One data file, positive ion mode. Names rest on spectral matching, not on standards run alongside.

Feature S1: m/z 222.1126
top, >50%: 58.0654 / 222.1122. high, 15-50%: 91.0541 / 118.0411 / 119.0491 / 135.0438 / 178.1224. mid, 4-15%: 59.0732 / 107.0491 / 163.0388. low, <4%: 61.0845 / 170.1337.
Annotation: The ion is C12H16NO3+. Elutes at 347 s.
Peak formulas, by exact mass: 222.1122 C12H16NO3+ (precursor); 178.1224 C11H16NO+ (CO2 lost); 163.0388 C9H7O3+ (C3H9N lost); 135.0438 C8H7O2+ (C4H9NO lost); 119.0491 C8H7O+ (C4H9NO2 lost); 118.0411 C8H6O+•; 107.0491 C7H7O+ (C5H9NO2 lost); 91.0541 C7H7+ (C5H9NO3 lost); 58.0654 C3H8N+ (C9H8O3 lost)

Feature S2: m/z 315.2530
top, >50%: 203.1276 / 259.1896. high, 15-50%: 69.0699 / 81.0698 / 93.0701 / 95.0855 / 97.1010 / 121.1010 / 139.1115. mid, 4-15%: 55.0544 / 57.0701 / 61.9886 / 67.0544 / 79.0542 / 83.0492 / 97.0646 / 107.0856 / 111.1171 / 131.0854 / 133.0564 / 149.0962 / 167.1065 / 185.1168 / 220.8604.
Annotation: C18H34O4, seen as [M+H]+. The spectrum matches Dibutyl sebacate, CCCCOC(=O)CCCCCCCCC(=O)OCCCC (MSI level 2). Belongs to Lipids and lipid-like molecules > Fatty Acyls. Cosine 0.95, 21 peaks. Elutes at 350 s.
Peak formulas, by exact mass: 259.1896 C14H27O4+ from *OC(=O)CCCCCCCCC(=O)OCCCC; 203.1276 C10H19O4+ (C8H16 lost); 185.1168 C10H17O3+ (C8H18O lost); 167.1065 C10H15O2+ (C8H20O2 lost); 149.0962 C10H13O+ (C8H22O3 lost); 139.1115 C9H15O+ (C9H20O3 lost); 131.0854 C10H11+ (C8H24O4 lost); 121.1010 C9H13+ (C9H22O4 lost); 111.1171 C8H15+; 107.0856 C8H11+; 97.1010 C7H13+; 97.0646 C6H9O+; 95.0855 C7H11+; 93.0701 C7H9+; 83.0492 C5H7O+; 81.0698 C6H9+; 79.0542 C6H7+; 69.0699 C5H9+; 67.0544 C5H7+; 57.0701 C4H9+ from *CCCC; 55.0544 C4H7+

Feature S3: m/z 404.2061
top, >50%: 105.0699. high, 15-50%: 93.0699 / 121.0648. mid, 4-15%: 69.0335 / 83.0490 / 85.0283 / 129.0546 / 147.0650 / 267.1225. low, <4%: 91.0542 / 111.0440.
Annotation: C22H30NO6+; most likely C22H26O6 as [M+NH4]+. No structure assigned. Elutes at 358 s.
Peak formulas, by exact mass: 267.1225 C14H19O5+ (C8H11NO lost); 147.0650 C6H11O4+; 129.0546 C6H9O3+; 121.0648 C8H9O+; 105.0699 C8H9+; 93.0699 C7H9+; 85.0283 C4H5O2+; 83.0490 C5H7O+; 69.0335 C4H5O+
Candidates for C22H26O6 [M+NH4]+, with the chance of each: 0.47 Cc1ccc(C2OC3COC(c4ccc(C)cc4)OC3C(C(O)CO)O2)cc1; 0.09 Cc1ccc(C2OCC(C(O)C(O)C3COC(c4ccc(C)cc4)O3)O2)cc1; 0.04 Cc1ccccc1C1OC2COC(c3ccccc3C)OC2C(C(O)CO)O1; 0.03 Cc1ccc(C2OCC(C3OC(c4ccc(C)cc4)OC3C(O)CO)O2)cc1; 0.37 not listed

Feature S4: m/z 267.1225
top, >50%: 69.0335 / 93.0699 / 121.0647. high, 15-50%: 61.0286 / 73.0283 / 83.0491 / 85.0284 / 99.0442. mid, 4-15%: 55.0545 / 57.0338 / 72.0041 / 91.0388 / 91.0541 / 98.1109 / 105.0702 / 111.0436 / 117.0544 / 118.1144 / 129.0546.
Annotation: The ion is C14H19O5+. Elutes at 359 s.
Peak formulas, by exact mass: 129.0546 C6H9O3+ (C8H10O2 lost); 121.0647 C8H9O+ (C6H10O4 lost); 117.0544 C5H9O3+ (C9H10O2 lost); 111.0436 C6H7O2+ (C8H12O3 lost); 105.0702 C8H9+ (C6H10O5 lost); 99.0442 C5H7O2+ (C9H12O3 lost); 93.0699 C7H9+ (C7H10O5 lost); 91.0541 C7H7+ (C7H12O5 lost); 91.0388 C3H7O3+ (C11H12O2 lost); 85.0284 C4H5O2+ (C10H14O3 lost); 83.0491 C5H7O+ (C9H12O4 lost); 73.0283 C3H5O2+ (C11H14O3 lost); 69.0335 C4H5O+ (C10H14O4 lost); 61.0286 C2H5O2+; 57.0338 C3H5O+; 55.0545 C4H7+
Candidates for C14H20O6 [M+H-H2O]+, with the chance of each: 0.06 Cc1ccc(C2OC(CO)C(O)C(C(O)CO)O2)cc1; 0.06 Cc1ccc(C2OCC(O)C(C(O)C(O)CO)O2)cc1; 0.88 not listed

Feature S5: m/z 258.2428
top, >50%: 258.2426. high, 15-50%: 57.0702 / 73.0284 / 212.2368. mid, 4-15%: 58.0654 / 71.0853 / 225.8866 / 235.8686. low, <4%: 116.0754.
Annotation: C15H32NO2+; most likely C15H31NO2 as [M+H]+. No structure assigned. Likely class: Carboxylic acids and derivatives. Elutes at 365 s.
Peak formulas, by exact mass: 258.2426 C15H32NO2+ (precursor); 212.2368 C14H30N+ (CH2O2 lost); 73.0284 C3H5O2+ (C12H27N lost); 71.0853 C5H11+ (C10H21NO2 lost); 58.0654 C3H8N+; 57.0702 C4H9+

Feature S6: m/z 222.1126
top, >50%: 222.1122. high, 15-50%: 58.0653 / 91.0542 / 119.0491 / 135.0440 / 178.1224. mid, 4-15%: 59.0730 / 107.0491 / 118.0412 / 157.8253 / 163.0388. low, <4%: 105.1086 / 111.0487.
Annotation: The ion is C12H16NO3+. Elutes at 354 s.
Peak formulas, by exact mass: 222.1122 C12H16NO3+ (precursor); 178.1224 C11H16NO+ (CO2 lost); 163.0388 C9H7O3+ (C3H9N lost); 135.0440 C8H7O2+ (C4H9NO lost); 119.0491 C8H7O+ (C4H9NO2 lost); 118.0412 C8H6O+•; 107.0491 C7H7O+ (C5H9NO2 lost); 91.0542 C7H7+ (C5H9NO3 lost); 58.0653 C3H8N+ (C9H8O3 lost)

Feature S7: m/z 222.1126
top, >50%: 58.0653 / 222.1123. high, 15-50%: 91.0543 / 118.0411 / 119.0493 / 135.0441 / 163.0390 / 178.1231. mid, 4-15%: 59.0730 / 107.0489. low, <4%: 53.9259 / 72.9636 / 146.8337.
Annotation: The ion is C12H16NO3+. Elutes at 368 s.
Peak formulas, by exact mass: 222.1123 C12H16NO3+ (precursor); 178.1231 C11H16NO+ (CO2 lost); 163.0390 C9H7O3+ (C3H9N lost); 135.0441 C8H7O2+ (C4H9NO lost); 119.0493 C8H7O+ (C4H9NO2 lost); 118.0411 C8H6O+•; 107.0489 C7H7O+ (C5H9NO2 lost); 91.0543 C7H7+ (C5H9NO3 lost); 58.0653 C3H8N+ (C9H8O3 lost)

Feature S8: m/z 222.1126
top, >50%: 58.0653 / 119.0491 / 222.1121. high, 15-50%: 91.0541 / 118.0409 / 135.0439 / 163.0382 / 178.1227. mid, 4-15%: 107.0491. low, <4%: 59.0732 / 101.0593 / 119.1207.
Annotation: The ion is C12H16NO3+. Elutes at 351 s.
Peak formulas, by exact mass: 222.1121 C12H16NO3+ (precursor); 178.1227 C11H16NO+ (CO2 lost); 163.0382 C9H7O3+ (C3H9N lost); 135.0439 C8H7O2+ (C4H9NO lost); 119.0491 C8H7O+ (C4H9NO2 lost); 118.0409 C8H6O+•; 107.0491 C7H7O+ (C5H9NO2 lost); 101.0593 C5H9O2+ (C7H7NO lost); 91.0541 C7H7+ (C5H9NO3 lost); 58.0653 C3H8N+ (C9H8O3 lost)

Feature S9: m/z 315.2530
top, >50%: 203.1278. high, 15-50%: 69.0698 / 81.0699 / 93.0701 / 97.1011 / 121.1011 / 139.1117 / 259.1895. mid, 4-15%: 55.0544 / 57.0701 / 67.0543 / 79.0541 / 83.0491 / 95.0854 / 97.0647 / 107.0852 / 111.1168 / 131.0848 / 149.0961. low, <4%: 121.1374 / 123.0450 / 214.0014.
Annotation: C18H34O4, seen as [M+H]+. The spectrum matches Dibutyl sebacate, CCCCOC(=O)CCCCCCCCC(=O)OCCCC (MSI level 2). Compound class: Lipids and lipid-like molecules > Fatty Acyls. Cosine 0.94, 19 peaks. Elutes at 367 s.
Peak formulas, by exact mass: 259.1895 C14H27O4+ from *OC(=O)CCCCCCCCC(=O)OCCCC; 203.1278 C10H19O4+ (C8H16 lost); 149.0961 C10H13O+ (C8H22O3 lost); 139.1117 C9H15O+ (C9H20O3 lost); 131.0848 C10H11+ (C8H24O4 lost); 121.1011 C9H13+ (C9H22O4 lost); 111.1168 C8H15+; 107.0852 C8H11+; 97.1011 C7H13+; 97.0647 C6H9O+; 95.0854 C7H11+; 93.0701 C7H9+; 83.0491 C5H7O+; 81.0699 C6H9+; 79.0541 C6H7+; 69.0698 C5H9+; 67.0543 C5H7+; 57.0701 C4H9+ from *CCCC; 55.0544 C4H7+

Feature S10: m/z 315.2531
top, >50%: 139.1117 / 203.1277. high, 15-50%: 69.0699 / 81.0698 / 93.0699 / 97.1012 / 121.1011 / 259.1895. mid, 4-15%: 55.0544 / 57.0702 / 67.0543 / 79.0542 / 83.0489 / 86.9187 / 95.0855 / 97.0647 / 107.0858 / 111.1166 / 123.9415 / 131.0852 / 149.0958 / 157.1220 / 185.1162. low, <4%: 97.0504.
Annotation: C18H34O4, seen as [M+H]+. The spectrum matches Dibutyl sebacate, CCCCOC(=O)CCCCCCCCC(=O)OCCCC (MSI level 2). Compound class: Fatty Acyls. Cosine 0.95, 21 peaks. Elutes at 364 s.
Peak formulas, by exact mass: 259.1895 C14H27O4+ from *OC(=O)CCCCCCCCC(=O)OCCCC; 203.1277 C10H19O4+ (C8H16 lost); 185.1162 C10H17O3+ (C8H18O lost); 157.1220 C9H17O2+ from *CCCCC(=O)OCCCC; 149.0958 C10H13O+ (C8H22O3 lost); 139.1117 C9H15O+ (C9H20O3 lost); 131.0852 C10H11+ (C8H24O4 lost); 121.1011 C9H13+ (C9H22O4 lost); 111.1166 C8H15+; 107.0858 C8H11+; 97.1012 C7H13+; 97.0647 C6H9O+; 95.0855 C7H11+; 93.0699 C7H9+; 83.0489 C5H7O+; 81.0698 C6H9+; 79.0542 C6H7+; 69.0699 C5H9+; 67.0543 C5H7+; 57.0702 C4H9+ from *CCCC; 55.0544 C4H7+

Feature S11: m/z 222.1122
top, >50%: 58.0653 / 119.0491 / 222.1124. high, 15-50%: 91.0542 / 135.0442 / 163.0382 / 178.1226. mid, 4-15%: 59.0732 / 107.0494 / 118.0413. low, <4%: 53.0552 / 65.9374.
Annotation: The ion is C12H16NO3+. Elutes at 357 s.
Peak formulas, by exact mass: 222.1124 C12H16NO3+ (precursor); 178.1226 C11H16NO+ (CO2 lost); 163.0382 C9H7O3+ (C3H9N lost); 135.0442 C8H7O2+ (C4H9NO lost); 119.0491 C8H7O+ (C4H9NO2 lost); 118.0413 C8H6O+•; 107.0494 C7H7O+ (C5H9NO2 lost); 91.0542 C7H7+ (C5H9NO3 lost); 58.0653 C3H8N+ (C9H8O3 lost)

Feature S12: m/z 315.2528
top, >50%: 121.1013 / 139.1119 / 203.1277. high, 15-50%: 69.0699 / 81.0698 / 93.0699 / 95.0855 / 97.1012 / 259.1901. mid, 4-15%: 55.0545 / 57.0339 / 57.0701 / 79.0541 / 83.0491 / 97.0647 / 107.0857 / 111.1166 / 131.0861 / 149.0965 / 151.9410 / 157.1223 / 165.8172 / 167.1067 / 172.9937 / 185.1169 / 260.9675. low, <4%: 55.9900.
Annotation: Level 2: Dibutyl sebacate | C18H34O4 | [M+H]+ | CCCCOC(=O)CCCCCCCCC(=O)OCCCC. Belongs to Lipids and lipid-like molecules > Fatty Acyls. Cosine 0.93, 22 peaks. Elutes at 354 s.
Peak formulas, by exact mass: 259.1901 C14H27O4+ from *OC(=O)CCCCCCCCC(=O)OCCCC; 203.1277 C10H19O4+ (C8H16 lost); 185.1169 C10H17O3+ (C8H18O lost); 167.1067 C10H15O2+ (C8H20O2 lost); 157.1223 C9H17O2+ from *CCCCC(=O)OCCCC; 149.0965 C10H13O+ (C8H22O3 lost); 139.1119 C9H15O+ (C9H20O3 lost); 131.0861 C10H11+ (C8H24O4 lost); 121.1013 C9H13+ (C9H22O4 lost); 111.1166 C8H15+; 107.0857 C8H11+; 97.1012 C7H13+; 97.0647 C6H9O+; 95.0855 C7H11+; 93.0699 C7H9+; 83.0491 C5H7O+; 81.0698 C6H9+; 79.0541 C6H7+; 69.0699 C5H9+; 57.0701 C4H9+ from *CCCC; 57.0339 C3H5O+; 55.0545 C4H7+

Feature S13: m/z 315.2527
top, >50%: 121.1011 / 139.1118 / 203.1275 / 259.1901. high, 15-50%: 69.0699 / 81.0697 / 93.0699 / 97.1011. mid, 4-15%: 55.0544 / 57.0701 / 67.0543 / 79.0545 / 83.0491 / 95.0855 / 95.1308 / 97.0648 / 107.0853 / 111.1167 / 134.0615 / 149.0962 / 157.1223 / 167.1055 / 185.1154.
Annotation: Dibutyl sebacate, C18H34O4, [M+H]+, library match (level 2). SMILES CCCCOC(=O)CCCCCCCCC(=O)OCCCC. (Lipids and lipid-like molecules / Fatty Acyls). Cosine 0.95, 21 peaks. Elutes at 360 s.
Peak formulas, by exact mass: 259.1901 C14H27O4+ from *OC(=O)CCCCCCCCC(=O)OCCCC; 203.1275 C10H19O4+ (C8H16 lost); 157.1223 C9H17O2+ from *CCCCC(=O)OCCCC; 149.0962 C10H13O+ (C8H22O3 lost); 139.1118 C9H15O+ (C9H20O3 lost); 121.1011 C9H13+ (C9H22O4 lost); 111.1167 C8H15+; 107.0853 C8H11+; 97.1011 C7H13+; 97.0648 C6H9O+; 95.0855 C7H11+; 93.0699 C7H9+; 83.0491 C5H7O+; 81.0697 C6H9+; 79.0545 C6H7+; 69.0699 C5H9+; 67.0543 C5H7+; 57.0701 C4H9+ from *CCCC; 55.0544 C4H7+

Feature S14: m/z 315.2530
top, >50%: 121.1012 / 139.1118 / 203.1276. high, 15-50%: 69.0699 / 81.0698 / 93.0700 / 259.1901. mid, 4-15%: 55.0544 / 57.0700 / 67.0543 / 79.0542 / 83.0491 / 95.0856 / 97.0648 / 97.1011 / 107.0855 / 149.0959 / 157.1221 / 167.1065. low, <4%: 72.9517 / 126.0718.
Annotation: Dibutyl sebacate, C18H34O4, [M+H]+, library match (level 2). SMILES CCCCOC(=O)CCCCCCCCC(=O)OCCCC. Class: Fatty Acyls. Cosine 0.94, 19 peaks. Elutes at 357 s.
Peak formulas, by exact mass: 259.1901 C14H27O4+ from *OC(=O)CCCCCCCCC(=O)OCCCC; 203.1276 C10H19O4+ (C8H16 lost); 167.1065 C10H15O2+ (C8H20O2 lost); 157.1221 C9H17O2+ from *CCCCC(=O)OCCCC; 149.0959 C10H13O+ (C8H22O3 lost); 139.1118 C9H15O+ (C9H20O3 lost); 121.1012 C9H13+ (C9H22O4 lost); 107.0855 C8H11+; 97.1011 C7H13+; 97.0648 C6H9O+; 95.0856 C7H11+; 93.0700 C7H9+; 83.0491 C5H7O+; 81.0698 C6H9+; 79.0542 C6H7+; 69.0699 C5H9+; 67.0543 C5H7+; 57.0700 C4H9+ from *CCCC; 55.0544 C4H7+

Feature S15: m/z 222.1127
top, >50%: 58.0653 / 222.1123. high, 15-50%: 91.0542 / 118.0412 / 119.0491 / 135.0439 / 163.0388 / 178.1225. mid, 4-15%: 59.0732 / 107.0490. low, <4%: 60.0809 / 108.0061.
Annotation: The ion is C12H16NO3+. Elutes at 364 s.
Peak formulas, by exact mass: 222.1123 C12H16NO3+ (precursor); 178.1225 C11H16NO+ (CO2 lost); 163.0388 C9H7O3+ (C3H9N lost); 135.0439 C8H7O2+ (C4H9NO lost); 119.0491 C8H7O+ (C4H9NO2 lost); 118.0412 C8H6O+•; 107.0490 C7H7O+ (C5H9NO2 lost); 91.0542 C7H7+ (C5H9NO3 lost); 60.0809 C3H10N+ (C9H6O3 lost); 58.0653 C3H8N+ (C9H8O3 lost)

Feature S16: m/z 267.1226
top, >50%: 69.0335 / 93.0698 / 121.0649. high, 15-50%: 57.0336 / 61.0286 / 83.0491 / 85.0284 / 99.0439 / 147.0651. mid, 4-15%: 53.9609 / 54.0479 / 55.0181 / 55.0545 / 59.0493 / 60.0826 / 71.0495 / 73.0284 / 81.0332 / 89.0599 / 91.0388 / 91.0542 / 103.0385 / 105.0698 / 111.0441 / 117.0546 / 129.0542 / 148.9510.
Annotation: The ion is C14H19O5+. Elutes at 370 s.
Peak formulas, by exact mass: 147.0651 C6H11O4+ (C8H8O lost); 129.0542 C6H9O3+ (C8H10O2 lost); 121.0649 C8H9O+ (C6H10O4 lost); 117.0546 C5H9O3+ (C9H10O2 lost); 111.0441 C6H7O2+ (C8H12O3 lost); 105.0698 C8H9+ (C6H10O5 lost); 103.0385 C4H7O3+ (C10H12O2 lost); 99.0439 C5H7O2+ (C9H12O3 lost); 93.0698 C7H9+ (C7H10O5 lost); 91.0542 C7H7+ (C7H12O5 lost); 91.0388 C3H7O3+ (C11H12O2 lost); 89.0599 C4H9O2+ (C10H10O3 lost); 85.0284 C4H5O2+ (C10H14O3 lost); 83.0491 C5H7O+ (C9H12O4 lost); 81.0332 C5H5O+ (C9H14O4 lost); 73.0284 C3H5O2+ (C11H14O3 lost); 71.0495 C4H7O+ (C10H12O4 lost); 69.0335 C4H5O+ (C10H14O4 lost); 61.0286 C2H5O2+; 59.0493 C3H7O+; 57.0336 C3H5O+; 55.0545 C4H7+; 55.0181 C3H3O+
Candidates for C14H20O6 [M+H-H2O]+, with the chance of each: 0.06 Cc1ccc(C2OC(CO)C(O)C(C(O)CO)O2)cc1; 0.06 Cc1ccc(C2OCC(O)C(C(O)C(O)CO)O2)cc1; 0.88 not listed

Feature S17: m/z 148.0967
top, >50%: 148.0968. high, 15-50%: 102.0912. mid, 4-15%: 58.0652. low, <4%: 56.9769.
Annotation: The ion is C6H14NO3+. Likely class: Carboxylic acids and derivatives. Elutes at 357 s.
Peak formulas, by exact mass: 148.0968 C6H14NO3+ (precursor); 102.0912 C5H12NO+ (CH2O2 lost); 58.0652 C3H8N+ (C3H6O3 lost)

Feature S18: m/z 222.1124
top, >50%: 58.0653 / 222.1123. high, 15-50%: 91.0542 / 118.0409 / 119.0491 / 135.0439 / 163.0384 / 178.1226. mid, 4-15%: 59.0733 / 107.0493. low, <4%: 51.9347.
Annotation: The ion is C12H16NO3+. Elutes at 361 s.
Peak formulas, by exact mass: 222.1123 C12H16NO3+ (precursor); 178.1226 C11H16NO+ (CO2 lost); 163.0384 C9H7O3+ (C3H9N lost); 135.0439 C8H7O2+ (C4H9NO lost); 119.0491 C8H7O+ (C4H9NO2 lost); 118.0409 C8H6O+•; 107.0493 C7H7O+ (C5H9NO2 lost); 91.0542 C7H7+ (C5H9NO3 lost); 58.0653 C3H8N+ (C9H8O3 lost)

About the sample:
Species: Homo sapiens
Mass spectrometer: Q Exactive
Clinical group: cystic fibrosis
Project: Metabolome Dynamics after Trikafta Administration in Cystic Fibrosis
